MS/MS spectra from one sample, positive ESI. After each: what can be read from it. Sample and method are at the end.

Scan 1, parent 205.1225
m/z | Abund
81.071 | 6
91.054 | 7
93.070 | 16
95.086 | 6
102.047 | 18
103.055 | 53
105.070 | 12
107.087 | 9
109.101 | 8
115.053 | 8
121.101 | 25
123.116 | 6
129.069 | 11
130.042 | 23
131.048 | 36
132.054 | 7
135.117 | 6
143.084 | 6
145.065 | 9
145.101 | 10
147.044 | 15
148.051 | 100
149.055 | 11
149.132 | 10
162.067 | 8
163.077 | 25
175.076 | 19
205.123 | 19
Composition C13H17O2+; not identified further. (p = 0.99). tR 453 s.
Peaks:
- 81.071 C6H9+
- 91.054 C7H7+
- 93.070 C7H9+
- 95.086 C7H11+
- 102.047 C8H6+•
- 103.055 C8H7+
- 105.070 C8H9+
- 109.101 C8H13+
- 121.101 C9H13+
- 123.116 C9H15+
- 129.069 C10H9+
- 130.042 C9H6O+•
- 131.048 C9H7O+
- 135.117 C10H15+
- 145.065 C10H9O+
- 145.101 C11H13+
- 147.044 C9H7O2+
- 148.051 C9H8O2+•
- 149.132 C11H17+
- 175.076 C11H11O2+
- 205.123 precursor

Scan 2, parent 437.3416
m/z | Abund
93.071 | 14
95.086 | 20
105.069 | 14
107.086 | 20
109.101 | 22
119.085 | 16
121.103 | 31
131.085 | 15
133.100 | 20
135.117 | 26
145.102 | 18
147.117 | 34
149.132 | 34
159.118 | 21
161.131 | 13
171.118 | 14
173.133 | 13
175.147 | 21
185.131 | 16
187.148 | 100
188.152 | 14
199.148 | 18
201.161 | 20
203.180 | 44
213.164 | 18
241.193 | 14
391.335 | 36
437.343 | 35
Composition C30H45O2+; not identified further. (p = 0.99). tR 422 s.
Peaks:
- 95.086 C7H11+
- 105.069 C8H9+
- 107.086 C8H11+
- 109.101 C8H13+
- 119.085 C9H11+
- 131.085 C10H11+
- 135.117 C10H15+
- 145.102 C11H13+
- 147.117 C11H15+
- 149.132 C11H17+
- 159.118 C12H15+
- 173.133 C13H17+
- 175.147 C13H19+
- 187.148 C14H19+
- 199.148 C15H19+
- 203.180 C15H23+
- 213.164 C16H21+
- 391.335 C29H43+
- 437.343 precursor

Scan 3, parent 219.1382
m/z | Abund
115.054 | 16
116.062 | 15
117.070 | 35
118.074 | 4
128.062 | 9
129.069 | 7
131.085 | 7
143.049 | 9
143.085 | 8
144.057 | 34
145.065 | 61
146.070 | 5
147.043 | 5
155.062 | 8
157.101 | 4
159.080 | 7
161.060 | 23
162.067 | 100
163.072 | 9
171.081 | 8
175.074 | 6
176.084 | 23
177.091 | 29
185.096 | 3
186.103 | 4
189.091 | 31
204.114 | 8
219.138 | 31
Composition C14H19O2+; not identified further. (p = 0.99). tR 452 s.
Peaks:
- 115.054 C9H7+
- 116.062 C9H8+•
- 117.070 C9H9+
- 129.069 C10H9+
- 131.085 C10H11+
- 143.085 C11H11+
- 144.057 C10H8O+•
- 145.065 C10H9O+
- 157.101 C12H13+
- 159.080 C11H11O+
- 161.060 C10H9O2+
- 162.067 C10H10O2+•
- 171.081 C12H11O+
- 175.074 C11H11O2+
- 176.084 C11H12O2+•
- 177.091 C11H13O2+
- 189.091 C12H13O2+
- 219.138 precursor

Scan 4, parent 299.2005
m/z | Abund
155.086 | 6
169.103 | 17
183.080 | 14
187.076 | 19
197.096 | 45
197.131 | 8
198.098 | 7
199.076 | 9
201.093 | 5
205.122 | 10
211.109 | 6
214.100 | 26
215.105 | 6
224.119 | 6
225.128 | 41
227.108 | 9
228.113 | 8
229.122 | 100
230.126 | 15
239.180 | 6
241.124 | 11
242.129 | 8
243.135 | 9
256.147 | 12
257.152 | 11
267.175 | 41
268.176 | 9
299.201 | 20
Composition C20H27O2+; not identified further. (p = 0.99). tR 437 s.
Peaks:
- 155.086 C12H11+
- 183.080 C13H11O+
- 187.076 C12H11O2+
- 197.096 C14H13O+
- 199.076 C13H11O2+
- 205.122 C13H17O2+
- 214.100 C14H14O2+•
- 225.128 C16H17O+
- 229.122 C15H17O2+
- 239.180 C18H23+
- 267.175 C19H23O+
- 299.201 precursor
Possible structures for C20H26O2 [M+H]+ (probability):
- COc1c(C(C)C)cc2c(c1O)C1=C(CC2)C(C)(C)CC=C1 (in silico) (6%)
- CC(C)c1c(O)ccc2c1C(=O)C=C1C(C)(C)CCCC12C (4%)
- something else (90%)

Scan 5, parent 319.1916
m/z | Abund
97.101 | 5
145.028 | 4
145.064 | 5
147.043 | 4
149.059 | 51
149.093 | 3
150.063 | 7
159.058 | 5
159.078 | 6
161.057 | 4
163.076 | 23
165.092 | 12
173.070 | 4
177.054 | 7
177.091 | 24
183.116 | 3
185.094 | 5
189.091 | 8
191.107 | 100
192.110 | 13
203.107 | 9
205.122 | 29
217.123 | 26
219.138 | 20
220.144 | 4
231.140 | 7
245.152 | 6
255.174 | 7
Ion C19H27O4+, likely [M+H]+ of C19H26O4; structure open. (p = 0.91). tR 384 s.
Peaks:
- 97.101 C7H13+
- 145.028 C9H5O2+
- 149.059 C9H9O2+
- 163.076 C10H11O2+
- 177.054 C10H9O3+
- 177.091 C11H13O2+
- 189.091 C12H13O2+
- 191.107 C12H15O2+
- 203.107 C13H15O2+
- 205.122 C13H17O2+
- 217.123 C14H17O2+
- 219.138 C14H19O2+
- 255.174 C18H23O+

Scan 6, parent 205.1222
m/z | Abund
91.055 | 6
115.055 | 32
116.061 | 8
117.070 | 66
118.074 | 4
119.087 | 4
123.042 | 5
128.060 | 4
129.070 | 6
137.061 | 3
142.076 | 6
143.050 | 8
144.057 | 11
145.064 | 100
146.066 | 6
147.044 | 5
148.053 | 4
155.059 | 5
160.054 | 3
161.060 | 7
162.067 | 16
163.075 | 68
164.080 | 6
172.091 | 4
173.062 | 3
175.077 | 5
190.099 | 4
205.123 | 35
Composition C13H17O2+; not identified further. May be an in-source fragment. (p = 0.99). tR 432 s.
Peaks:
- 91.055 C7H7+
- 115.055 C9H7+
- 117.070 C9H9+
- 129.070 C10H9+
- 143.050 C10H7O+
- 144.057 C10H8O+•
- 145.064 C10H9O+
- 147.044 C9H7O2+
- 161.060 C10H9O2+
- 162.067 C10H10O2+•
- 163.075 C10H11O2+
- 205.123 precursor

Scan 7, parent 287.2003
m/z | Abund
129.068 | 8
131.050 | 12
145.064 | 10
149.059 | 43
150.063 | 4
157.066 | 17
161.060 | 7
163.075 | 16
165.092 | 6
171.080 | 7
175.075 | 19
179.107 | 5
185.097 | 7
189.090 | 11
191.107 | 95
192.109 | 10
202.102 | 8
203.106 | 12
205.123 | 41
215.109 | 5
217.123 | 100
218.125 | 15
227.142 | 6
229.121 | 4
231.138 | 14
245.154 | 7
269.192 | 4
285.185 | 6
Composition C19H27O2+; not identified further. (p = 0.99). tR 480 s.
Peaks:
- 131.050 C9H7O+
- 145.064 C10H9O+
- 149.059 C9H9O2+
- 161.060 C10H9O2+
- 163.075 C10H11O2+
- 165.092 C10H13O2+
- 171.080 C12H11O+
- 175.075 C11H11O2+
- 179.107 C11H15O2+
- 185.097 C13H13O+
- 189.090 C12H13O2+
- 191.107 C12H15O2+
- 203.106 C13H15O2+
- 205.123 C13H17O2+
- 217.123 C14H17O2+
- 231.138 C15H19O2+
- 245.154 C16H21O2+

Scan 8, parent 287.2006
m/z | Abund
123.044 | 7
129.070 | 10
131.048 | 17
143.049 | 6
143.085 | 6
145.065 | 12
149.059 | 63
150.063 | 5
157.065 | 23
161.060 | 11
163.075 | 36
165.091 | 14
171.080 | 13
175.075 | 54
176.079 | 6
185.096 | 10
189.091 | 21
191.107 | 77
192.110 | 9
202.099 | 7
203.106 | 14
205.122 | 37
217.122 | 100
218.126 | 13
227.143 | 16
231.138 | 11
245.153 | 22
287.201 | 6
Composition C19H27O2+; not identified further. (p = 1.00). tR 430 s.
Peaks:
- 123.044 C7H7O2+
- 129.070 C10H9+
- 131.048 C9H7O+
- 143.049 C10H7O+
- 143.085 C11H11+
- 145.065 C10H9O+
- 149.059 C9H9O2+
- 157.065 C11H9O+
- 161.060 C10H9O2+
- 163.075 C10H11O2+
- 165.091 C10H13O2+
- 171.080 C12H11O+
- 175.075 C11H11O2+
- 185.096 C13H13O+
- 189.091 C12H13O2+
- 191.107 C12H15O2+
- 203.106 C13H15O2+
- 205.122 C13H17O2+
- 217.122 C14H17O2+
- 227.143 C16H19O+
- 231.138 C15H19O2+
- 245.153 C16H21O2+
- 287.201 precursor

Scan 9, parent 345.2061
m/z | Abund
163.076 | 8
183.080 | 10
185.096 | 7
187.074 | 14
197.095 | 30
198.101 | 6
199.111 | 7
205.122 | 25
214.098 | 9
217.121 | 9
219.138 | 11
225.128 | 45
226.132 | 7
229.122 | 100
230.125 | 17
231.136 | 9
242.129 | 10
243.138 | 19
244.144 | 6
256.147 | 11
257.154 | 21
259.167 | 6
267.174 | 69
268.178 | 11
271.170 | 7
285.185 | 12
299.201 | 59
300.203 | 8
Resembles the [M+H]+ spectrum of carnosol (CC(C)c1cc2c(c(O)c1O)C13CCCC(C)(C)C1CC2OC3=O, m/z 331.1904); the precursor differs by +CH2. Likely C21H28O4, observed as [M+H]+. Probably one more CH2 (methylated form or homolog); the site is not known. The formula is firmer than the structure. tR 435 s.
Peaks:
- 163.076 C10H11O2+
- 183.080 C13H11O+
- 187.074 C12H11O2+
- 199.111 C14H15O+
- 205.122 C13H17O2+
- 219.138 C14H19O2+
- 225.128 C16H17O+
- 229.122 C15H17O2+
- 243.138 C16H19O2+
- 256.147 C17H20O2+•
- 257.154 C17H21O2+
- 267.174 C19H23O+
- 271.170 C18H23O2+
- 285.185 C19H25O2+
- 299.201 C20H27O2+

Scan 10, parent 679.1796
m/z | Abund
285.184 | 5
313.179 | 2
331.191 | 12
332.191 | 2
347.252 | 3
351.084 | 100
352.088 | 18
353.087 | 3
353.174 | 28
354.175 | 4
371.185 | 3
Composition C36H32NaO12+; not identified further. (p = 0.90). tR 383 s.
Peaks:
- 351.084 C18H16NaO6+
- 353.174 C22H25O4+

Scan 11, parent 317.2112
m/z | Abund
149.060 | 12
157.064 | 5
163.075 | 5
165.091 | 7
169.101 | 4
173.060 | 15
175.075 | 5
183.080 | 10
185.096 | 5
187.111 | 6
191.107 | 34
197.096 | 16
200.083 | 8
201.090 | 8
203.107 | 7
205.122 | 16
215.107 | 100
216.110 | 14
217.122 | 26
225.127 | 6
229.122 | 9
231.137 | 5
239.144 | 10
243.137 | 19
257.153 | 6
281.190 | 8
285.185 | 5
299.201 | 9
Composition C20H29O3+; not identified further. (p = 1.00). tR 419 s.
Peaks:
- 149.060 C9H9O2+
- 157.064 C11H9O+
- 163.075 C10H11O2+
- 165.091 C10H13O2+
- 169.101 C13H13+
- 173.060 C11H9O2+
- 175.075 C11H11O2+
- 185.096 C13H13O+
- 187.111 C13H15O+
- 191.107 C12H15O2+
- 201.090 C13H13O2+
- 203.107 C13H15O2+
- 205.122 C13H17O2+
- 215.107 C14H15O2+
- 217.122 C14H17O2+
- 229.122 C15H17O2+
- 231.137 C15H19O2+
- 239.144 C17H19O+
- 243.137 C16H19O2+
- 257.153 C17H21O2+
- 281.190 C20H25O+
- 285.185 C19H25O2+
- 299.201 C20H27O2+

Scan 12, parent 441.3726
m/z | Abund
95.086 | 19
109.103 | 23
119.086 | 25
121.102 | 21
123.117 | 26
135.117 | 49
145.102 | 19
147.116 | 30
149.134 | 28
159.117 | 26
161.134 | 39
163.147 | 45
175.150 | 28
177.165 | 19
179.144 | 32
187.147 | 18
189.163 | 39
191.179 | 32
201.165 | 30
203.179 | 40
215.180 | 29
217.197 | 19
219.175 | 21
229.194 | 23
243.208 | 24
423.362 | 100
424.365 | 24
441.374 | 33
Composition C30H49O2+; not identified further. (p = 1.00). tR 445 s.
Peaks:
- 95.086 C7H11+
- 119.086 C9H11+
- 121.102 C9H13+
- 123.117 C9H15+
- 135.117 C10H15+
- 145.102 C11H13+
- 147.116 C11H15+
- 159.117 C12H15+
- 179.144 C12H19O+
- 189.163 C14H21+
- 191.179 C14H23+
- 201.165 C15H21+
- 203.179 C15H23+
- 219.175 C15H23O+
- 423.362 C30H47O+
- 441.374 precursor

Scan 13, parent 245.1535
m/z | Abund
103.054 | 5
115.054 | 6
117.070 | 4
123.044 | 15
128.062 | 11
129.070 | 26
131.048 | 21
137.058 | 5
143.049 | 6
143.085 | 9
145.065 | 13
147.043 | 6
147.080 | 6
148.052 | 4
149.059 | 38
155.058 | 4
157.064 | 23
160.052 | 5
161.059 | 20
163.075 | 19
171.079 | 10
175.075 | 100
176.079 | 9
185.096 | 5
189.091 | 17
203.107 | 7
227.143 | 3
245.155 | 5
Composition C16H21O2+; not identified further. (p = 0.99) May be an in-source fragment of scan 8. tR 432 s.
Peaks:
- 103.054 C8H7+
- 115.054 C9H7+
- 123.044 C7H7O2+
- 128.062 C10H8+•
- 129.070 C10H9+
- 131.048 C9H7O+
- 143.049 C10H7O+
- 143.085 C11H11+
- 145.065 C10H9O+
- 147.043 C9H7O2+
- 147.080 C10H11O+
- 149.059 C9H9O2+
- 157.064 C11H9O+
- 161.059 C10H9O2+
- 163.075 C10H11O2+
- 175.075 C11H11O2+
- 185.096 C13H13O+
- 189.091 C12H13O2+
- 203.107 C13H15O2+
- 245.155 precursor

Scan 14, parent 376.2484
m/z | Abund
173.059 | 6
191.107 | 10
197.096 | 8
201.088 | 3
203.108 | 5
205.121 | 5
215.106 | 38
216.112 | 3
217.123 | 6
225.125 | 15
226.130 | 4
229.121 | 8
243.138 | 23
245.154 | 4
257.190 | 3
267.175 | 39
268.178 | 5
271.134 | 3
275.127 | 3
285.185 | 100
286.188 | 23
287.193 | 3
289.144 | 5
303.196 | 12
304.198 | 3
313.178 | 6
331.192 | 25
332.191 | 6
Composition C22H34NO4+; not identified further. (p = 0.98). tR 400 s.
Peaks:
- 191.107 C12H15O2+
- 197.096 C14H13O+
- 215.106 C14H15O2+
- 217.123 C14H17O2+
- 229.121 C15H17O2+
- 243.138 C16H19O2+
- 245.154 C16H21O2+
- 267.175 C19H23O+
- 285.185 C19H25O2+
- 289.144 C17H21O4+
- 303.196 C19H27O3+
- 331.192 C20H27O4+

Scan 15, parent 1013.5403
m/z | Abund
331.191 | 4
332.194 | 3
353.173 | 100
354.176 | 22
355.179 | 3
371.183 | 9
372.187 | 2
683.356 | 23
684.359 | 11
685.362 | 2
Not annotated. tR 406 s.

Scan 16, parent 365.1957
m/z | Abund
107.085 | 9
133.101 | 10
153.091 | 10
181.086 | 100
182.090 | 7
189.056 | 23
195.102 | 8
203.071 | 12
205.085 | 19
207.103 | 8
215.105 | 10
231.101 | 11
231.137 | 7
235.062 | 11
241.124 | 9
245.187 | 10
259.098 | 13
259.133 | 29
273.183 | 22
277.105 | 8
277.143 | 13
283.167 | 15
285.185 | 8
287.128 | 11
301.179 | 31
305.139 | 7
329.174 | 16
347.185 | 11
Ion C20H29O6+, likely [M+H]+ of C20H28O6; structure open. (p = 0.94). tR 375 s.
Peaks:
- 133.101 C10H13+
- 153.091 C9H13O2+
- 181.086 C10H13O3+
- 195.102 C11H15O3+
- 203.071 C12H11O3+
- 231.101 C14H15O3+
- 231.137 C15H19O2+
- 259.133 C16H19O3+
- 277.143 C16H21O4+
- 285.185 C19H25O2+
- 287.128 C17H19O4+
- 301.179 C19H25O3+
- 305.139 C17H21O5+
- 329.174 C20H25O4+
- 347.185 C20H27O5+

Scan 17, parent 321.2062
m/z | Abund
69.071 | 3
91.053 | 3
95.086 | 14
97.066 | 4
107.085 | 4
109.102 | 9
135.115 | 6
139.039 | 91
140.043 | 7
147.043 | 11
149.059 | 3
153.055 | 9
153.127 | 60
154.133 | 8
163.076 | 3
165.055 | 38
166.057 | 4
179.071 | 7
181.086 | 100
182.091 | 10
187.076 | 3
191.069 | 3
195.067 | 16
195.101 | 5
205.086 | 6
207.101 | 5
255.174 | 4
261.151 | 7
Ion C19H29O4+, likely [M+H]+ of C19H28O4; structure open. (p = 0.95). tR 388 s.
Peaks:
- 95.086 C7H11+
- 109.102 C8H13+
- 139.039 C7H7O3+
- 153.055 C8H9O3+
- 153.127 C10H17O+
- 165.055 C9H9O3+
- 179.071 C10H11O3+
- 181.086 C10H13O3+
- 195.101 C11H15O3+
- 205.086 C12H13O3+
- 207.101 C12H15O3+

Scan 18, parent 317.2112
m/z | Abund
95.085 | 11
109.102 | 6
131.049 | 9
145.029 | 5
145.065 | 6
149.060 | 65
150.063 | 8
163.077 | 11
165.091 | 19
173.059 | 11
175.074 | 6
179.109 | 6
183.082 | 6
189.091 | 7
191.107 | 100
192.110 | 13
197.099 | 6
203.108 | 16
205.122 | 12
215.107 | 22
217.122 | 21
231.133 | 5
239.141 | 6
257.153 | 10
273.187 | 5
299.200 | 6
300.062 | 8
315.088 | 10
Composition C20H29O3+; not identified further. (p = 1.00). tR 377 s.
Peaks:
- 95.085 C7H11+
- 109.102 C8H13+
- 131.049 C9H7O+
- 145.029 C9H5O2+
- 145.065 C10H9O+
- 149.060 C9H9O2+
- 165.091 C10H13O2+
- 173.059 C11H9O2+
- 189.091 C12H13O2+
- 191.107 C12H15O2+
- 205.122 C13H17O2+
- 215.107 C14H15O2+
- 217.122 C14H17O2+
- 257.153 C17H21O2+
- 299.200 C20H27O2+

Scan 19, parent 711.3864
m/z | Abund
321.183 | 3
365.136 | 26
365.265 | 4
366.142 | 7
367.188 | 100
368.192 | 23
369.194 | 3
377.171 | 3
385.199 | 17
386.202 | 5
Composition C42H56NaO8+; not identified further. Likely class: Prenol lipids. (p = 0.98). tR 439 s.
Peaks:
- 365.136 C20H22NaO5+
- 365.265 C20H38NaO4+
- 367.188 C21H28NaO4+
- 385.199 C21H30NaO5+

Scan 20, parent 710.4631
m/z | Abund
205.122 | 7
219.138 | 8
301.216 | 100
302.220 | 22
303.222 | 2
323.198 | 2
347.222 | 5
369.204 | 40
Composition C42H64NO8+; not identified further. Another ion of the same compound would help confirm this. (p = 0.92). tR 453 s.
Peaks:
- 205.122 C13H17O2+
- 219.138 C14H19O2+
- 301.216 C20H29O2+
- 347.222 C21H31O4+

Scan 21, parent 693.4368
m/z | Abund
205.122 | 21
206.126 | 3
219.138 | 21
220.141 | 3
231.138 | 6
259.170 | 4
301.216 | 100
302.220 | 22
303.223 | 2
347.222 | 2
Composition C42H61O8+; not identified further. (p = 0.97). tR 453 s.
Peaks:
- 205.122 C13H17O2+
- 219.138 C14H19O2+
- 231.138 C15H19O2+
- 259.170 C17H23O2+
- 301.216 C20H29O2+
Possible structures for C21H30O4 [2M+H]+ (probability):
- COc1c(C(C)C)cc2c(c1O)C1(C(=O)O)CCCC(C)(C)C1CC2 (23%)
- COc1c(O)c(C(C)C)cc2c1C1(C(=O)O)CCCC(C)(C)C1CC2 (18%)
- 12-Hydroxy-11-methoxy-8,11,13-abietatrien-20-oic acid, CCCc1cc2c(c(OC)c1O)C1(C(=O)O)CCCC(C)(C)C1CC2 (16%)
- COC(=O)C12CCCC(C)(C)C1CCc1cc(C(C)C)c(O)c(O)c12 (8%)
- COc1c(C(C)C)cc2c(c1O)C1(C)CCCC(C)(C(=O)O)C1CC2 (3%)
- something else (32%)

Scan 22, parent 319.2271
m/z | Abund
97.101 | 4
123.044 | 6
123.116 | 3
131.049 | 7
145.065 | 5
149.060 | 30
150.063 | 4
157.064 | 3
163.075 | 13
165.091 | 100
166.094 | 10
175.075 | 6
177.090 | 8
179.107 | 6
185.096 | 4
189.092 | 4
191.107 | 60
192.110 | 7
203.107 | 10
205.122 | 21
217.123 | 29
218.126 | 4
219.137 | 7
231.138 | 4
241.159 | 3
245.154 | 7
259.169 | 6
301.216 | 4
Ion C20H31O3+, likely [M+H]+ of C20H30O3; structure open. (p = 0.73). tR 470 s.
Peaks:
- 97.101 C7H13+
- 123.044 C7H7O2+
- 131.049 C9H7O+
- 145.065 C10H9O+
- 149.060 C9H9O2+
- 163.075 C10H11O2+
- 165.091 C10H13O2+
- 175.075 C11H11O2+
- 177.090 C11H13O2+
- 179.107 C11H15O2+
- 189.092 C12H13O2+
- 191.107 C12H15O2+
- 203.107 C13H15O2+
- 205.122 C13H17O2+
- 217.123 C14H17O2+
- 219.137 C14H19O2+
- 231.138 C15H19O2+
- 245.154 C16H21O2+
- 259.169 C17H23O2+

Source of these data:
Source given for the study: food metagenome
Acquired on: maXis
Study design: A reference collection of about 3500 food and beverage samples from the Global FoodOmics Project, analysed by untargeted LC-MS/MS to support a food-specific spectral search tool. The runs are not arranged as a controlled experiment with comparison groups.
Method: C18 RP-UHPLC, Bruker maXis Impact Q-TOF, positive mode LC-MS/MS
Material: food and beverage
Extract: ethanol
Project: Global Foodomics dataset 3500
Accession: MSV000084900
